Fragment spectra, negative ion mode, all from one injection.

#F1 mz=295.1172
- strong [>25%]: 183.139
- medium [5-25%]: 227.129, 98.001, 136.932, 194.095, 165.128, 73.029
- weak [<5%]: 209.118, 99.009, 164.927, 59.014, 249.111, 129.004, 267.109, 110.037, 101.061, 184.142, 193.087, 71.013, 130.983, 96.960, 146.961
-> Likely formula C12H20O4 ([M-H+HCOONa]-, ion C13H20NaO6-). Likely class: Fatty Acyls. This ion alone may not settle the call. Confidence 0.92. Collision energy 40.
Peaks: 73.029 C3H5O2- | 98.001 C4H2O3-• | 165.128 C11H17O- (loss of C2H3NaO5) | 183.139 C11H19O2- (loss of C2HNaO4) | 194.095 C11H14O3-• | 209.118 C12H17O3- (loss of CH3NaO3) | 227.129 C12H19O4- (loss of CHNaO2)

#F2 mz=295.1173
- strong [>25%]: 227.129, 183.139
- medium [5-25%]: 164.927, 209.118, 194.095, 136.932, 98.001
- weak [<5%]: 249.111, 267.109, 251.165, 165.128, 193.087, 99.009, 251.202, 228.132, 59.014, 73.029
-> Likely formula C12H20O4 ([M-H+HCOONa]-, ion C13H20NaO6-). Likely class: Fatty Acyls. This ion alone may not settle the call. Confidence 0.91. Collision energy 30.
Peaks: 183.139 C11H19O2- (loss of C2HNaO4) | 209.118 C12H17O3- (loss of CH3NaO3) | 227.129 C12H19O4- (loss of CHNaO2)

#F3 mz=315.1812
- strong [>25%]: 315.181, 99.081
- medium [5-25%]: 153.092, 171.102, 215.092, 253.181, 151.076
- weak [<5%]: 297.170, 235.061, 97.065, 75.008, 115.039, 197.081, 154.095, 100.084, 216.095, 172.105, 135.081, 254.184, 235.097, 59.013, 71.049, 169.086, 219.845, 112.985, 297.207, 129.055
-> Likely formula C16H28O6 ([M-H]-, ion C16H27O6-). Confidence 0.97. Collision energy 25.
Peaks: 75.008 C2H3O3- | 97.065 C6H9O- | 99.081 C6H11O- | 115.039 C5H7O3- | 151.076 C9H11O2- (loss of C7H16O4) | 153.092 C9H13O2- (loss of C7H14O4) | 171.102 C9H15O3- (loss of C7H12O3) | 197.081 C10H13O4- (loss of C6H14O2) | 215.092 C10H15O5- (loss of C6H12O) | 253.181 C15H25O3- (loss of CH2O3) | 297.170 C16H25O5- (loss of H2O) | 315.181 precursor

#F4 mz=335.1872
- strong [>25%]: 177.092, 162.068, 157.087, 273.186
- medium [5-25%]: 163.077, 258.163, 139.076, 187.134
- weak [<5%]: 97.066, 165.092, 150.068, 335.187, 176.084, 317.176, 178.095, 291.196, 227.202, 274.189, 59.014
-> Ion formula C19H27O5-; adduct and structure open. Confidence 1.00. Collision energy 30.
Peaks: 139.076 C8H11O2- (loss of C11H16O3) | 157.087 C8H13O3- (loss of C11H14O2) | 162.068 C10H10O2-• | 163.077 C10H11O2- (loss of C9H16O3) | 177.092 C11H13O2- (loss of C8H14O3) | 187.134 C10H19O3- (loss of C9H8O2) | 258.163 C17H22O2-• | 273.186 C18H25O2- (loss of CH2O3) | 335.187 precursor

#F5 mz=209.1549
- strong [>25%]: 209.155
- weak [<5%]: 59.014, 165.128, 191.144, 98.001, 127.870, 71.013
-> Likely formula C13H22O2 ([M-H]-, ion C13H21O2-). Confidence 0.93. Collision energy 15.
Peaks: 59.014 C2H3O2- (loss of C11H18) | 71.013 C3H3O2- (loss of C10H18) | 165.128 C11H17O- (loss of C2H4O) | 191.144 C13H19O- (loss of H2O) | 209.155 precursor

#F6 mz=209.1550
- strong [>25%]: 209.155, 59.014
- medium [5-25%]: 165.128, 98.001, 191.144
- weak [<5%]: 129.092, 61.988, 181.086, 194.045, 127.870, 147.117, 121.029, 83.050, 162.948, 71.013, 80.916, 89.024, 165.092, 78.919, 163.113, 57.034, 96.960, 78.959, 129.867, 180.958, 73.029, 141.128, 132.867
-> Likely formula C13H22O2 ([M-H]-, ion C13H21O2-). Confidence 0.94. Collision energy 25.
Peaks: 59.014 C2H3O2- (loss of C11H18) | 129.092 C7H13O2- (loss of C6H8) | 165.128 C11H17O- (loss of C2H4O) | 191.144 C13H19O- (loss of H2O) | 209.155 precursor

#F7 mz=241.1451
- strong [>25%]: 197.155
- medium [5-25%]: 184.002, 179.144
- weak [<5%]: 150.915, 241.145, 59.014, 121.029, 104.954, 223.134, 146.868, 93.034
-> Likely formula C13H22O4 ([M-H]-, ion C13H21O4-). Confidence 0.97. Collision energy 30.
Peaks: 179.144 C12H19O- (loss of CH2O3) | 197.155 C12H21O2- (loss of CO2) | 241.145 precursor

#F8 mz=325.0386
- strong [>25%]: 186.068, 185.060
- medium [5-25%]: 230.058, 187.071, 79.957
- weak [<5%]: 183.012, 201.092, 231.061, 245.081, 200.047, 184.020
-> Likely formula C14H14O7S ([M-H]-, ion C14H13O7S-). Confidence 0.97. Collision energy 50.
Chance of each structure for C14H14O7S [M-H]-: COc1ccc2cc(C(C)C(=O)O)ccc2c1OS(=O)(=O)O (in silico): 0.10 | other: 0.90
Peaks: 183.012 C8H7O3S- (loss of C6H6O4) | 185.060 C12H9O2- (loss of C2H4O5S) | 186.068 C12H10O2-• | 230.058 C13H10O4-•

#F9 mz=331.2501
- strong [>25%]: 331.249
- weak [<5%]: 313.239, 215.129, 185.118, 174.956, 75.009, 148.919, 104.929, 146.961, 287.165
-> Likely formula C18H36O5 ([M-H]-, ion C18H35O5-). Likely class: Fatty Acyls. Confidence 0.93. Collision energy 25.
Chance of each structure for C18H36O5 [M-H]-: 10,11,12-trihydroxyoctadecanoic acid, CCCCCCC(O)C(O)C(O)CCCCCCCCC(=O)O: 0.21 | 9,11,12-trihydroxyoctadecanoic acid, CCCCCCC(O)C(O)CC(O)CCCCCCCC(=O)O: 0.07 | O=C(O)CCCCCCCCC(O)C(O)CCCCCCCO (in silico): 0.06 | other: 0.66
Peaks: 75.009 C2H3O3- | 185.118 C10H17O3- (loss of C8H18O2) | 215.129 C11H19O4- (loss of C7H16O) | 313.239 C18H33O4- (loss of H2O) | 331.249 precursor

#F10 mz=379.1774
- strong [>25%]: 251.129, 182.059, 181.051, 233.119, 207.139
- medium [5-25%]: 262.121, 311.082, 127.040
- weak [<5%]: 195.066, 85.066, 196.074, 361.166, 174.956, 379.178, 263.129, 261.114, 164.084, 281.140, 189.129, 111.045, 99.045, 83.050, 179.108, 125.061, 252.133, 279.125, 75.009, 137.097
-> Likely formula C20H28O7 ([M-H]-, ion C20H27O7-). Confidence 0.98. Collision energy 30.
Peaks: 127.040 C6H7O3- | 181.051 C9H9O4- (loss of C11H18O3) | 182.059 C9H10O4-• | 195.066 C10H11O4- (loss of C10H16O3) | 207.139 C13H19O2- (loss of C7H8O5) | 233.119 C14H17O3- (loss of C6H10O4) | 251.129 C14H19O4- (loss of C6H8O3) | 379.178 precursor

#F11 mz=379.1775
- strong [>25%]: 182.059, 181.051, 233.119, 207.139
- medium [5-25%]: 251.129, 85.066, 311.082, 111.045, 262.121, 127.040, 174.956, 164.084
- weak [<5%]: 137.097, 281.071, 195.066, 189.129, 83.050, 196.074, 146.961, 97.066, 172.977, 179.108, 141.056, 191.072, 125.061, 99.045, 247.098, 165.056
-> Likely formula C20H28O7 ([M-H]-, ion C20H27O7-). Confidence 0.98. Collision energy 40.
Peaks: 83.050 C5H7O- | 85.066 C5H9O- | 111.045 C6H7O2- | 127.040 C6H7O3- | 137.097 C9H13O- | 181.051 C9H9O4- (loss of C11H18O3) | 182.059 C9H10O4-• | 189.129 C13H17O- (loss of C7H10O6) | 195.066 C10H11O4- (loss of C10H16O3) | 207.139 C13H19O2- (loss of C7H8O5) | 233.119 C14H17O3- (loss of C6H10O4) | 251.129 C14H19O4- (loss of C6H8O3)

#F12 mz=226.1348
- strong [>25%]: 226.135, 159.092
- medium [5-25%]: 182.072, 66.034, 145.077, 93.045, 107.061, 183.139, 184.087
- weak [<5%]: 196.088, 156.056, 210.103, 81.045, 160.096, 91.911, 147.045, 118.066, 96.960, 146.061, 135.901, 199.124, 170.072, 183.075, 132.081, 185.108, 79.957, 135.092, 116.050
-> Ion formula C14H16N3-; adduct and structure open. Confidence 1.00. Collision energy 30.
Peaks: 66.034 C4H4N- (loss of C10H12N2) | 81.045 C4H5N2- (loss of C10H11N) | 93.045 C5H5N2- (loss of C9H11N) | 107.061 C6H7N2- (loss of C8H9N) | 118.066 C8H8N- (loss of C6H8N2) | 145.077 C9H9N2- (loss of C5H7N) | 156.056 C9H6N3- (loss of C5H10) | 159.092 C10H11N2- (loss of C4H5N) | 182.072 C11H8N3- (loss of C3H8) | 184.087 C11H10N3- (loss of C3H6) | 196.088 C12H10N3- (loss of C2H6) | 199.124 C13H15N2- (loss of HCN) | 210.103 C13H12N3- (loss of CH4) | 226.135 precursor

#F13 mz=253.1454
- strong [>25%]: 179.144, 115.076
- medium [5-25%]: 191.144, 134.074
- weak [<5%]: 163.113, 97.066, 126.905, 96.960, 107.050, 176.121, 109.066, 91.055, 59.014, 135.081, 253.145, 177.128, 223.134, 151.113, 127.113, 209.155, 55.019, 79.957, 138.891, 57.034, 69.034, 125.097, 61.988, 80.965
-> Likely formula C14H22O4 ([M-H]-, ion C14H21O4-). Confidence 0.97. Collision energy 40.
Peaks: 97.066 C6H9O- (loss of C8H12O3) | 115.076 C6H11O2- (loss of C8H10O2) | 163.113 C11H15O- (loss of C3H6O3) | 179.144 C12H19O- (loss of C2H2O3) | 191.144 C13H19O- (loss of CH2O3) | 253.145 precursor

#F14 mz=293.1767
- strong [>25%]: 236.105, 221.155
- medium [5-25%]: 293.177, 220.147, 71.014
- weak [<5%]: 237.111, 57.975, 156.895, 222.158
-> Likely formula C17H26O4 ([M-H]-, ion C17H25O4-). Confidence 0.99. Collision energy 20.
Chance of each structure for C17H26O4 [M-H]-: CC(C)(C)C1=CC(O)(CCC(=O)O)C=C(C(C)(C)C)C1=O: 0.37 | CCOC(=O)C1=CC(O)(C(C)(C)C)C(=O)C(C(C)(C)C)=C1: 0.04 | (3,5-ditert-butyl-4-hydroxyphenyl) 3-hydroxypropanoate, CC(C)(C)c1cc(OC(=O)CCO)cc(C(C)(C)C)c1O: 0.04 | other: 0.55
Peaks: 71.014 C3H3O2- | 220.147 C14H20O2-• | 221.155 C14H21O2- (loss of C3H4O2) | 236.105 C13H16O4-• | 293.177 precursor

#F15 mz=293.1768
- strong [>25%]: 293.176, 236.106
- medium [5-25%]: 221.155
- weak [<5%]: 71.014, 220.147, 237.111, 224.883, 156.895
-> Likely formula C17H26O4 ([M-H]-, ion C17H25O4-). Confidence 0.99. Collision energy 10.
Chance of each structure for C17H26O4 [M-H]-: CC(C)(C)C1=CC(O)(CCC(=O)O)C=C(C(C)(C)C)C1=O: 0.37 | CCOC(=O)C1=CC(O)(C(C)(C)C)C(=O)C(C(C)(C)C)=C1: 0.04 | (3,5-ditert-butyl-4-hydroxyphenyl) 3-hydroxypropanoate, CC(C)(C)c1cc(OC(=O)CCO)cc(C(C)(C)C)c1O: 0.04 | other: 0.55
Peaks: 71.014 C3H3O2- | 221.155 C14H21O2- (loss of C3H4O2) | 236.106 C13H16O4-• | 293.176 precursor

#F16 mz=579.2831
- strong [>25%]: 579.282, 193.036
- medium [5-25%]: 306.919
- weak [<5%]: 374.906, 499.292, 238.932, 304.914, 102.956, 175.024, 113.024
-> No annotation. Collision energy 15.

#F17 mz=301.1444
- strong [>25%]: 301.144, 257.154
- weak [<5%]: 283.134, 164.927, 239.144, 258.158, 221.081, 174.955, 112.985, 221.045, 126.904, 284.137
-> Likely formula C18H22O4 ([M-H]-, ion C18H21O4-). Confidence 0.92. Collision energy 20.
Peaks: 239.144 C17H19O- (loss of CH2O3) | 257.154 C17H21O2- (loss of CO2) | 283.134 C18H19O3- (loss of H2O) | 301.144 precursor

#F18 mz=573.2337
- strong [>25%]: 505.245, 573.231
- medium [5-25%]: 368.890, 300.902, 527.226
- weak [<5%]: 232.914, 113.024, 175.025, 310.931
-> Unknown. Collision energy 15.

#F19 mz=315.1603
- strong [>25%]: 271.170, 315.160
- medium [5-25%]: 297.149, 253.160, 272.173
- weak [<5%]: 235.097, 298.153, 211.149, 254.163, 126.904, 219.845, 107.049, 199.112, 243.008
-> Likely formula C19H24O4 ([M-H]-, ion C19H23O4-). Confidence 0.97. Collision energy 30.
Chance of each structure for C19H24O4 [M-H]-: gibberellin A9, C=C1CC23CC1CCC2C12CCCC(C)(C(=O)O1)C2C3C(=O)O: 0.11 | other: 0.89
Peaks: 253.160 C18H21O- (loss of CH2O3) | 271.170 C18H23O2- (loss of CO2) | 297.149 C19H21O3- (loss of H2O) | 315.160 precursor

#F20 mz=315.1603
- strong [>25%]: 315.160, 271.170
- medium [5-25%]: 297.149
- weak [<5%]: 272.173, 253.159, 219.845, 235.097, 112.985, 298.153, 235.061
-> Likely formula C19H24O4 ([M-H]-, ion C19H23O4-). Confidence 0.97. Collision energy 20.
Chance of each structure for C19H24O4 [M-H]-: gibberellin A9, C=C1CC23CC1CCC2C12CCCC(C)(C(=O)O1)C2C3C(=O)O: 0.11 | other: 0.89
Peaks: 253.159 C18H21O- (loss of CH2O3) | 271.170 C18H23O2- (loss of CO2) | 297.149 C19H21O3- (loss of H2O) | 315.160 precursor

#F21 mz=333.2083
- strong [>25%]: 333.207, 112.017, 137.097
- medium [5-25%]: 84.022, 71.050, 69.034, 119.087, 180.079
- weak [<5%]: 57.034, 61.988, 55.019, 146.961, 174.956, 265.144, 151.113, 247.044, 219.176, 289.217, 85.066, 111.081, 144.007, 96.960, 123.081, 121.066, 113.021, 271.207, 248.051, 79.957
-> Likely formula C20H30O4 ([M-H]-, ion C20H29O4-). Confidence 0.99. Collision energy 40.
Peaks: 55.019 C3H3O- | 57.034 C3H5O- | 69.034 C4H5O- | 71.050 C4H7O- | 112.017 C5H4O3-• | 119.087 C9H11- | 137.097 C9H13O- (loss of C11H16O3) | 333.207 precursor

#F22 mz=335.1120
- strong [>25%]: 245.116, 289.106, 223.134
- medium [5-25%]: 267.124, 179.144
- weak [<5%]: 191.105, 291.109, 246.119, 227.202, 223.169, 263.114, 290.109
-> Not annotated. Collision energy 30.

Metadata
Organism listed for the study: Homo sapiens
Project: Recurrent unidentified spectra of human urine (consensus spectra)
